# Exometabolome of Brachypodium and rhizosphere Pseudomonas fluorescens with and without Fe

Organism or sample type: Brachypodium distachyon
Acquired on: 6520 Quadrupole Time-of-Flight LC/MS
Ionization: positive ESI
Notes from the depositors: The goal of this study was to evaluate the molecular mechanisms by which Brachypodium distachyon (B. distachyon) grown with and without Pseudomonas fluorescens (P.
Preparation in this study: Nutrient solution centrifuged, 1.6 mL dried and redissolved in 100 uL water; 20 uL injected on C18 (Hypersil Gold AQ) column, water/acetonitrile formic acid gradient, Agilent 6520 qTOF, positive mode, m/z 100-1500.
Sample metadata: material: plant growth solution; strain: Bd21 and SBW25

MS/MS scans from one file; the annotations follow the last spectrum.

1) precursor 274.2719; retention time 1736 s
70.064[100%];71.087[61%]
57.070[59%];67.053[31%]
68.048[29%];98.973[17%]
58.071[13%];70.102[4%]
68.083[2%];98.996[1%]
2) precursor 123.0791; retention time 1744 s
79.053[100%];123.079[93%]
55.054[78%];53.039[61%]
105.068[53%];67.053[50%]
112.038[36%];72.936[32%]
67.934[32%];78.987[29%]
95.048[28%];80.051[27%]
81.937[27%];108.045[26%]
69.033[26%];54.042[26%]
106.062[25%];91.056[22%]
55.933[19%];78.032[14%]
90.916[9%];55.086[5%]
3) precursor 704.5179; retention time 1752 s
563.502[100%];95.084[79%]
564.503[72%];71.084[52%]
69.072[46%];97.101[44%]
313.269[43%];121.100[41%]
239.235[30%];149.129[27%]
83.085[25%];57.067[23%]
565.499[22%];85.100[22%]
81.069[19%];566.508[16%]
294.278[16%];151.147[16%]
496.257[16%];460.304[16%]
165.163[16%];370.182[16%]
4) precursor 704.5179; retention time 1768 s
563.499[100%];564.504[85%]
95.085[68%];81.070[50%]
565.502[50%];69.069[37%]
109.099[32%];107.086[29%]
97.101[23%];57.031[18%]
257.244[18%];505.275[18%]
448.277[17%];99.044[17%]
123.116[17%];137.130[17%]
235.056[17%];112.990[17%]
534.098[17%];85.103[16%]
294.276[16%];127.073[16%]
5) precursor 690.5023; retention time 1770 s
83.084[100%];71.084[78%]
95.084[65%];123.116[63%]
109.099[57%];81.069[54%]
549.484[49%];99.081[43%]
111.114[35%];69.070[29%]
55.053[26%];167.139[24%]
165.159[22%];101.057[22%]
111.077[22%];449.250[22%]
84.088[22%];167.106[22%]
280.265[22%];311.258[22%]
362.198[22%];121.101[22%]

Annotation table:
1 (274.2719): Ion formula C16H36NO2+; adduct and structure open.
Assigned peaks: 67.053: C5H7+; 57.070: C4H9+
2 (123.0791): Ion formula C8H11O+; adduct and structure open. Estimated probability 0.99.
Assigned peaks: 123.079: C8H11O+ (precursor); 105.068: C8H9+ (loss of H2O); 95.048: C6H7O+ (loss of C2H4); 79.053: C6H7+ (loss of C2H4O); 69.033: C4H5O+ (loss of C4H6); 67.053: C5H7+ (loss of C3H4O); 55.054: C4H7+ (loss of C4H4O); 53.039: C4H5+ (loss of C4H6O)
3 (704.5179): phosphatidylethanolamine; PE 33:1; C38H74NO8P; [M+H]+.
Assigned peaks: 563.502: C36H67O4+ (loss of C2H8NO4P); 313.269: C19H37O3+; 294.278: C19H36NO+; 239.235: C16H31O+; 165.163: C12H21+; 151.147: C11H19+; 121.100: C9H13+; 97.101: C7H13+; 95.084: C7H11+; 85.100: C6H13+; 83.085: C6H11+; 81.069: C6H9+
4 (704.5179): Lipid: PE 33:1 (C38H74NO8P, [M+H]+).
Assigned peaks: 564.504: C32H71NO4P+ (loss of C6H4O4); 563.499: C36H67O4+ (loss of C2H8NO4P); 448.277: C22H43NO6P+; 294.276: C19H36NO+; 257.244: C16H33O2+; 235.056: C5H16O8P+; 123.116: C9H15+; 109.099: C8H13+; 107.086: C8H11+; 99.044: C5H7O2+; 97.101: C7H13+; 95.085: C7H11+; 81.070: C6H9+; 69.069: C5H9+
5 (690.5023): [M+H]+ of PE 32:1, C37H72NO8P (rule-based lipid annotation).
Assigned peaks: 549.484: C35H65O4+ (loss of C2H8NO4P); 311.258: C22H33N+•; 167.106: C10H15O2+; 123.116: C9H15+; 95.084: C7H11+; 83.084: C6H11+; 81.069: C6H9+; 71.084: C5H11+; 69.070: C5H9+; 55.053: C4H7+
